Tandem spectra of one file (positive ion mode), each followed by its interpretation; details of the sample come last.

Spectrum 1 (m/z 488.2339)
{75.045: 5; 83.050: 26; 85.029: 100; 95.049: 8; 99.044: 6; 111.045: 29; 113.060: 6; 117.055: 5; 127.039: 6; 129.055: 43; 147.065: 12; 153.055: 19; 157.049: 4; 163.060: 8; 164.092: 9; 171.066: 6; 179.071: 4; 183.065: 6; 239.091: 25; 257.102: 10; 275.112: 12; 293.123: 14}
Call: Likely formula C19H34O13 ([M+NH4]+, ion C19H38NO13+). Likely class: Organooxygen compounds. Confidence 0.99. It comes off at 119 s.
Peak assignments: 293.123 C12H21O8+; 257.102 C12H17O6+; 183.065 C9H11O4+; 179.071 C10H11O3+; 171.066 C8H11O4+; 164.092 C6H14NO4+; 163.060 C6H11O5+; 157.049 C7H9O4+; 153.055 C8H9O3+; 147.065 C6H11O4+; 129.055 C6H9O3+; 127.039 C6H7O3+; 117.055 C5H9O3+; 113.060 C6H9O2+; 111.045 C6H7O2+; 99.044 C5H7O2+; 95.049 C6H7O+; 85.029 C4H5O2+; 83.050 C5H7O+; 75.045 C3H7O2+

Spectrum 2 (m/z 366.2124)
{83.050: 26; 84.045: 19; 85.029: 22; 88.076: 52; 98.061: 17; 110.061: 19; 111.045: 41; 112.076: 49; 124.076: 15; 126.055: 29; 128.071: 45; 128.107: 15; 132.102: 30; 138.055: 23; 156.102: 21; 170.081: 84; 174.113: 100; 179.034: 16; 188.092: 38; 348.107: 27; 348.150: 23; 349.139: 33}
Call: Likely formula C16H31NO8 ([M+H]+, ion C16H32NO8+). Confidence 0.93. It comes off at 150 s.
Peak assignments: 188.092 C8H14NO4+; 179.034 C9H7O4+; 174.113 C8H16NO3+; 170.081 C8H12NO3+; 156.102 C8H14NO2+; 138.055 C7H8NO2+; 132.102 C6H14NO2+; 128.107 C7H14NO+; 128.071 C6H10NO2+; 126.055 C6H8NO2+; 124.076 C7H10NO+; 112.076 C6H10NO+; 111.045 C6H7O2+; 110.061 C6H8NO+; 98.061 C5H8NO+; 88.076 C4H10NO+; 85.029 C4H5O2+; 84.045 C4H6NO+; 83.050 C5H7O+

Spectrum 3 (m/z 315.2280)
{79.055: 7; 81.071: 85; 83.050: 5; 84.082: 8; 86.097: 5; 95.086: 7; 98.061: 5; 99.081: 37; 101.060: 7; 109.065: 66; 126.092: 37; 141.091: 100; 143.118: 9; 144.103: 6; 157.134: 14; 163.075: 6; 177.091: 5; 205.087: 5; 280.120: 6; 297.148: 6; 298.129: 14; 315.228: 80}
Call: The ion is C16H31N2O4+. Confidence 0.95. It comes off at 162 s.
Peak assignments: 315.228 precursor; 163.075 C10H11O2+; 157.134 C8H17N2O+; 144.103 C7H14NO2+; 143.118 C7H15N2O+; 141.091 C8H13O2+; 126.092 C7H12NO+; 109.065 C7H9O+; 101.060 C5H9O2+; 99.081 C6H11O+; 98.061 C5H8NO+; 95.086 C7H11+; 86.097 C5H12N+; 84.082 C5H10N+; 83.050 C5H7O+; 81.071 C6H9+; 79.055 C6H7+

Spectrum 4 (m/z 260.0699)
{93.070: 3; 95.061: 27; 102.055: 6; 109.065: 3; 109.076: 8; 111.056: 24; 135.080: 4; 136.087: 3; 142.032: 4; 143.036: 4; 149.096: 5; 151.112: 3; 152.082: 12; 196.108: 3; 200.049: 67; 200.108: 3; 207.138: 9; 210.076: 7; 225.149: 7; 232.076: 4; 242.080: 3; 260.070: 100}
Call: Likely formula C9H13N3O4S ([M+H]+, ion C9H14N3O4S+). Likely class: Carboxylic acids and derivatives. Confidence 0.92. It comes off at 204 s.
Peak assignments: 260.070 precursor; 232.076 C8H14N3O3S+; 200.049 C7H10N3O2S+; 196.108 C9H14N3O2+; 152.082 C7H10N3O+; 142.032 C6H8NOS+; 136.087 C7H10N3+; 111.056 C5H7N2O+; 109.076 C6H9N2+; 109.065 C7H9O+; 102.055 C4H8NO2+; 95.061 C5H7N2+; 93.070 C7H9+

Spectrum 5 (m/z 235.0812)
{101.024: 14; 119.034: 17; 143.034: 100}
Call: Likely formula C9H14O7 ([M+H]+, ion C9H15O7+). Likely class: Carboxylic acids and derivatives. Confidence 0.99. It comes off at 221 s.
Ranked candidates for C9H14O7 [M+H]+: Trimethyl citrate, COC(=O)CC(O)(CC(=O)OC)C(=O)OC, p=0.30; 3-ethoxycarbonyl-3-hydroxy-5-methoxy-5-oxopentanoic acid, CCOC(=O)C(O)(CC(=O)O)CC(=O)OC, p=0.05; none of these, p=0.65
Peak assignments: 143.034 C6H7O4+; 119.034 C4H7O4+; 101.024 C4H5O3+

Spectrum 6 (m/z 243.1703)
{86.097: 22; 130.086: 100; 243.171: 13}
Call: Likely formula C12H22N2O3 ([M+H]+, ion C12H23N2O3+). Likely class: Carboxylic acids and derivatives. Confidence 0.96. It comes off at 227 s.
Peak assignments: 243.171 precursor; 130.086 C6H12NO2+; 86.097 C5H12N+

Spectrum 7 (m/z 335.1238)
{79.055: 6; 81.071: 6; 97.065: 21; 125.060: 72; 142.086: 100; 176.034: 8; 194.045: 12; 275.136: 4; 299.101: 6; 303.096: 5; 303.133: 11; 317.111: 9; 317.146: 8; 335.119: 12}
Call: Tentative composition C16H19N2O6+. Confidence 0.80. It comes off at 245 s.
Peak assignments: 194.045 C9H8NO4+; 176.034 C9H6NO3+; 142.086 C7H12NO2+; 125.060 C7H9O2+; 97.065 C6H9O+; 81.071 C6H9+; 79.055 C6H7+

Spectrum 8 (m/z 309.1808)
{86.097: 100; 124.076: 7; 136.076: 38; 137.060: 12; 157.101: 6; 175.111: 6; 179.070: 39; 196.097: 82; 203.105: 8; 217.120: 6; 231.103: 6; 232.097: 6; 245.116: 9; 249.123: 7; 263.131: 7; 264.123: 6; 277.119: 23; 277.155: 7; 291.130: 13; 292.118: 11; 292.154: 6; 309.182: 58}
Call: Likely formula C16H24N2O4 ([M+H]+, ion C16H25N2O4+). Confidence 0.99. It comes off at 253 s.
Ranked candidates for C16H24N2O4 [M+H]+: COC(=O)C(Cc1ccc(O)cc1)NC(=O)C(N)CC(C)C, p=0.18; none of these, p=0.82
Peak assignments: 309.182 precursor; 292.154 C16H22NO4+; 277.155 C15H21N2O3+; 264.123 C14H18NO4+; 232.097 C13H14NO3+; 231.103 C14H15O3+; 196.097 C10H14NO3+; 179.070 C10H11O3+; 175.111 C12H15O+; 157.101 C12H13+; 137.060 C8H9O2+; 136.076 C8H10NO+; 124.076 C7H10NO+; 86.097 C5H12N+

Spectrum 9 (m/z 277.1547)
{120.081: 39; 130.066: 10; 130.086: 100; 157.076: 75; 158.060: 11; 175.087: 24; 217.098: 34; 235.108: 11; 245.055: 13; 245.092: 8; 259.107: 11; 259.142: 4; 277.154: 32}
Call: Tentative composition C15H21N2O3+. Confidence 0.76. It comes off at 263 s.
Peak assignments: 277.154 precursor; 235.108 C12H15N2O3+; 217.098 C12H13N2O2+; 175.087 C10H11N2O+; 158.060 C10H8NO+; 157.076 C10H9N2+; 130.086 C6H12NO2+; 130.066 C9H8N+; 120.081 C8H10N+

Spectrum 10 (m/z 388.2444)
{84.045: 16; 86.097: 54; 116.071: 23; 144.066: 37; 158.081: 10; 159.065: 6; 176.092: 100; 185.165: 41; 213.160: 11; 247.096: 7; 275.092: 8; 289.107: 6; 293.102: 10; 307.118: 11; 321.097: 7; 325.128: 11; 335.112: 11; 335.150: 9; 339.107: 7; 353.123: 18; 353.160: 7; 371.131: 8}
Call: Likely formula C18H33N3O6 ([M+H]+, ion C18H34N3O6+). Confidence 0.99. It comes off at 268 s.
Peak assignments: 213.160 C11H21N2O2+; 185.165 C10H21N2O+; 176.092 C7H14NO4+; 159.065 C7H11O4+; 158.081 C7H12NO3+; 144.066 C6H10NO3+; 116.071 C5H10NO2+; 86.097 C5H12N+; 84.045 C4H6NO+

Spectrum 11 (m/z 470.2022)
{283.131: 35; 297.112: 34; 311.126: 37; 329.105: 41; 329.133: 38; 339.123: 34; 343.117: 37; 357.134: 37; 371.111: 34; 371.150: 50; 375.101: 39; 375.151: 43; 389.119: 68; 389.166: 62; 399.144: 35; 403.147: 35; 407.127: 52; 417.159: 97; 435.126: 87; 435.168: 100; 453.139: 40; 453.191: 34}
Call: Not annotated. It comes off at 269 s.

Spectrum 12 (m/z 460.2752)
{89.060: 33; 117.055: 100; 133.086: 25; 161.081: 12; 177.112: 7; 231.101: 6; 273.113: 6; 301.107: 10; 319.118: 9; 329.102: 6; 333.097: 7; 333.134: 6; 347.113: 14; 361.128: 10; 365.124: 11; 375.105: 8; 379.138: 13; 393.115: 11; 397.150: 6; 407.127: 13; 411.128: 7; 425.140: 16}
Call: Likely formula C19H38O11 ([M+NH4]+, ion C19H42NO11+). Likely class: Carboxylic acids and derivatives. Confidence 0.96. It comes off at 275 s.
Ranked candidates for C19H38O11 [M+NH4]+: COC(=O)COCCOCCOCCOCCOCCOCCOCCOCCO, p=0.22; O=C(O)CCOCCOCCOCCOCCOCCOCCOCCOCCO, p=0.07; none of these, p=0.71
Peak assignments: 177.112 C8H17O4+; 161.081 C7H13O4+; 133.086 C6H13O3+; 117.055 C5H9O3+; 89.060 C4H9O2+

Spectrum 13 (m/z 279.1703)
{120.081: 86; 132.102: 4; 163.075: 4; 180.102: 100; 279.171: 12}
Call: Likely formula C15H22N2O3 ([M+H]+, ion C15H23N2O3+). Likely class: Carboxylic acids and derivatives. Confidence 0.94. It comes off at 281 s.
Ranked candidates for C15H22N2O3 [M+H]+: COC(=O)C(Cc1ccccc1)NC(=O)C(N)C(C)C, p=0.19; none of these, p=0.81
Peak assignments: 279.171 precursor; 180.102 C10H14NO2+; 163.075 C10H11O2+; 132.102 C6H14NO2+; 120.081 C8H10N+

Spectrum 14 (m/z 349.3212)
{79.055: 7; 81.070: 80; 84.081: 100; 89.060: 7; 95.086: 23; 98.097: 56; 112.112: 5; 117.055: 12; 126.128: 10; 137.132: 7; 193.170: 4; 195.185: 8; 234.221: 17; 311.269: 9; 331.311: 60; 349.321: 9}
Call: Likely formula C22H40N2O ([M+H]+, ion C22H41N2O+). Confidence 0.74. It comes off at 323 s.
Peak assignments: 349.321 precursor; 331.311 C22H39N2+; 234.221 C16H28N+; 195.185 C12H23N2+; 193.170 C12H21N2+; 137.132 C10H17+; 126.128 C8H16N+; 112.112 C7H14N+; 98.097 C6H12N+; 95.086 C7H11+; 84.081 C5H10N+; 81.070 C6H9+; 79.055 C6H7+

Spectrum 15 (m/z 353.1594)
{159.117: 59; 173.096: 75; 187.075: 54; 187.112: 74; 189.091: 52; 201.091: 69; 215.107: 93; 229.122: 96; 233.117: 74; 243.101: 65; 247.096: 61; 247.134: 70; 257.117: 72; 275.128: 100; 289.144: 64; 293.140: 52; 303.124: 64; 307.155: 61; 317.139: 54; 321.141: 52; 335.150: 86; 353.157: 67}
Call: Unknown. It comes off at 365 s.

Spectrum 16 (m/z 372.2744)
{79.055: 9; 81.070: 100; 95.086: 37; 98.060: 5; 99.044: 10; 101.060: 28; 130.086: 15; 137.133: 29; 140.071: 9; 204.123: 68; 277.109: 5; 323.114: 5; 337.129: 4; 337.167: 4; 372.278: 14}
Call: The ion is C20H38NO5+. Confidence 0.99. It comes off at 387 s.
Peak assignments: 372.278 precursor; 204.123 C9H18NO4+; 140.071 C7H10NO2+; 137.133 C10H17+; 130.086 C6H12NO2+; 101.060 C5H9O2+; 99.044 C5H7O2+; 98.060 C5H8NO+; 95.086 C7H11+; 81.070 C6H9+; 79.055 C6H7+

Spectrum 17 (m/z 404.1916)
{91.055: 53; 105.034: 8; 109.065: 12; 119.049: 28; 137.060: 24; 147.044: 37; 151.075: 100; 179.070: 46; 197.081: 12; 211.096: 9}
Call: Likely formula C18H26O9 ([M+NH4]+, ion C18H30NO9+). Confidence 0.88. It comes off at 535 s.
Peak assignments: 211.096 C11H15O4+; 197.081 C10H13O4+; 179.070 C10H11O3+; 151.075 C9H11O2+; 147.044 C9H7O2+; 137.060 C8H9O2+; 119.049 C8H7O+; 109.065 C7H9O+; 105.034 C7H5O+; 91.055 C7H7+

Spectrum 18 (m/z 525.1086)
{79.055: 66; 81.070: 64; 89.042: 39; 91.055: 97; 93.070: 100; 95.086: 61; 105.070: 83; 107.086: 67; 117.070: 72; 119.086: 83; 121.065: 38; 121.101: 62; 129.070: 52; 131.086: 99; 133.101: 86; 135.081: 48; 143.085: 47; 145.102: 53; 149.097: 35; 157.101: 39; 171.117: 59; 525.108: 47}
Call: Precursor ion composition C19H25O17+; no structure assigned. It comes off at 576 s.
Peak assignments: 525.108 precursor; 171.117 C13H15+; 157.101 C12H13+; 149.097 C10H13O+; 145.102 C11H13+; 143.085 C11H11+; 135.081 C9H11O+; 133.101 C10H13+; 131.086 C10H11+; 129.070 C10H9+; 121.101 C9H13+; 121.065 C8H9O+; 119.086 C9H11+; 117.070 C9H9+; 107.086 C8H11+; 105.070 C8H9+; 95.086 C7H11+; 93.070 C7H9+; 91.055 C7H7+; 81.070 C6H9+; 79.055 C6H7+

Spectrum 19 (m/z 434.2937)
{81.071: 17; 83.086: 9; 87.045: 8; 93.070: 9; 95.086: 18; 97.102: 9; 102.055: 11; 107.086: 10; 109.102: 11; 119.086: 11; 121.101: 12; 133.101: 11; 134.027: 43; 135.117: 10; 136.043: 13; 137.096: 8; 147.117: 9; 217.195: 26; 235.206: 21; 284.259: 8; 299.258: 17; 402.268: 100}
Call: Likely formula C22H43NO5S ([M+H]+, ion C22H44NO5S+). Confidence 0.94. It comes off at 583 s.
Peak assignments: 402.268 C21H40NO4S+; 299.258 C18H35O3+; 284.259 C17H34NO2+; 235.206 C16H27O+; 217.195 C16H25+; 147.117 C11H15+; 137.096 C9H13O+; 136.043 C4H10NO2S+; 135.117 C10H15+; 134.027 C4H8NO2S+; 133.101 C10H13+; 121.101 C9H13+; 119.086 C9H11+; 109.102 C8H13+; 107.086 C8H11+; 102.055 C4H8NO2+; 97.102 C7H13+; 95.086 C7H11+; 93.070 C7H9+; 87.045 C4H7O2+; 83.086 C6H11+; 81.071 C6H9+

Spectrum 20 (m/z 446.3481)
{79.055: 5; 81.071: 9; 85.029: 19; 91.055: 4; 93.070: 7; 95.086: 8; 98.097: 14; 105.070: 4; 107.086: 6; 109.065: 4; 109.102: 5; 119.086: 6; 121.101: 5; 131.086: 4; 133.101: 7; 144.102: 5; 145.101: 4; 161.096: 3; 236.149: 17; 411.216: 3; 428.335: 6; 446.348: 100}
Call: Likely formula C24H47NO6 ([M+H]+, ion C24H48NO6+). Confidence 0.82. It comes off at 596 s.
Peak assignments: 446.348 precursor; 236.149 C10H22NO5+; 161.096 C11H13O+; 145.101 C11H13+; 144.102 C7H14NO2+; 133.101 C10H13+; 131.086 C10H11+; 121.101 C9H13+; 119.086 C9H11+; 109.102 C8H13+; 109.065 C7H9O+; 107.086 C8H11+; 105.070 C8H9+; 98.097 C6H12N+; 95.086 C7H11+; 93.070 C7H9+; 91.055 C7H7+; 85.029 C4H5O2+; 81.071 C6H9+; 79.055 C6H7+

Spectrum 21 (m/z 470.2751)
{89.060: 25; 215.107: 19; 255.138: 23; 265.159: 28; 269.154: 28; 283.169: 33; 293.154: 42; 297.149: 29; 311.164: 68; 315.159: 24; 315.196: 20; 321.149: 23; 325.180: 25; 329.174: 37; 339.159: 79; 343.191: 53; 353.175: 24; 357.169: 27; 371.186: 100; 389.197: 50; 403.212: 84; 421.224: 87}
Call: Likely formula C24H36O8 ([M+NH4]+, ion C24H40NO8+). Confidence 0.98. It comes off at 598 s.
Peak assignments: 421.224 C23H33O7+; 403.212 C23H31O6+; 389.197 C22H29O6+; 371.186 C22H27O5+; 353.175 C22H25O4+; 343.191 C21H27O4+; 339.159 C21H23O4+; 325.180 C21H25O3+; 255.138 C17H19O2+; 215.107 C14H15O2+; 89.060 C4H9O2+

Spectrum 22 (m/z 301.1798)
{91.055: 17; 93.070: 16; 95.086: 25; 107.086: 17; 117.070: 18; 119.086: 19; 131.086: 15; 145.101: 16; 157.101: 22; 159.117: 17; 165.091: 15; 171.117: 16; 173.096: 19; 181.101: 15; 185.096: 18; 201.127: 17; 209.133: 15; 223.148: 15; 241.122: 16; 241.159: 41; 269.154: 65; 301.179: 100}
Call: No annotation. It comes off at 619 s.

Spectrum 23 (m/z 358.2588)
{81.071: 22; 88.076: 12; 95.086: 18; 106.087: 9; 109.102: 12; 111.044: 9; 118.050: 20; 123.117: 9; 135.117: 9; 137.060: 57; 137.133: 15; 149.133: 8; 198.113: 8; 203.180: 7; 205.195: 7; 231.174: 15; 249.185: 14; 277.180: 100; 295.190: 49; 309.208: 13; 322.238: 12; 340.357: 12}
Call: Likely formula C19H32O5 ([M+NH4]+, ion C19H36NO5+). Confidence 0.95. It comes off at 634 s.
Ranked candidates for C19H32O5 [M+NH4]+: COC(=O)CCCCCCCCCCC1(OC)OC(=O)C(C)=C1C, p=0.38; none of these, p=0.62
Peak assignments: 322.238 C19H32NO3+; 309.208 C18H29O4+; 295.190 C17H27O4+; 277.180 C17H25O3+; 249.185 C16H25O2+; 231.174 C16H23O+; 205.195 C15H25+; 198.113 C10H16NO3+; 149.133 C11H17+; 137.133 C10H17+; 137.060 C8H9O2+; 135.117 C10H15+; 123.117 C9H15+; 111.044 C6H7O2+; 109.102 C8H13+; 95.086 C7H11+; 81.071 C6H9+

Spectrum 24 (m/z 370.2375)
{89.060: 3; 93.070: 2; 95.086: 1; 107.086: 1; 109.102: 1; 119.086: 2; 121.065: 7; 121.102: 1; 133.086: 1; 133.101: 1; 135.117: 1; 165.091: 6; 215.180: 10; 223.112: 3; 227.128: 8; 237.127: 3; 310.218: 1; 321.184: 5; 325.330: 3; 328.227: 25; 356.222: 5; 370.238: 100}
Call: The ion is C23H32NO3+. Confidence 1.00. It comes off at 638 s.
Peak assignments: 370.238 precursor; 356.222 C22H30NO3+; 328.227 C21H30NO2+; 310.218 C21H28NO+; 237.127 C17H17O+; 223.112 C16H15O+; 215.180 C16H23+; 165.091 C10H13O2+; 135.117 C10H15+; 133.101 C10H13+; 121.102 C9H13+; 121.065 C8H9O+; 119.086 C9H11+; 109.102 C8H13+; 107.086 C8H11+; 95.086 C7H11+; 93.070 C7H9+

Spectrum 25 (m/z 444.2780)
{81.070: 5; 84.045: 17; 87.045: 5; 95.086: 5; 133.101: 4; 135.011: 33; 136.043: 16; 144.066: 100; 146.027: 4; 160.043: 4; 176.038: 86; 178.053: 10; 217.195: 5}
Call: Best formula C23H41NO5S as [M+H]+; not identified further. It comes off at 644 s.
Peak assignments: 217.195 C16H25+; 178.053 C6H12NO3S+; 176.038 C6H10NO3S+; 160.043 C6H10NO2S+; 146.027 C5H8NO2S+; 144.066 C6H10NO3+; 136.043 C4H10NO2S+; 135.011 C4H7O3S+; 133.101 C10H13+; 95.086 C7H11+; 87.045 C4H7O2+; 84.045 C4H6NO+; 81.070 C6H9+

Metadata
Source given for the study: environmental samples
Instrument: Q Exactive
Preparation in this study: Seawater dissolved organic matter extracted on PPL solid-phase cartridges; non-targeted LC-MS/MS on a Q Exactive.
Sample: extract: PPL solid-phase extraction; setting: California Current Ecosystem, summer 2019; material: seawater dissolved organic matter, PPL extract
Study: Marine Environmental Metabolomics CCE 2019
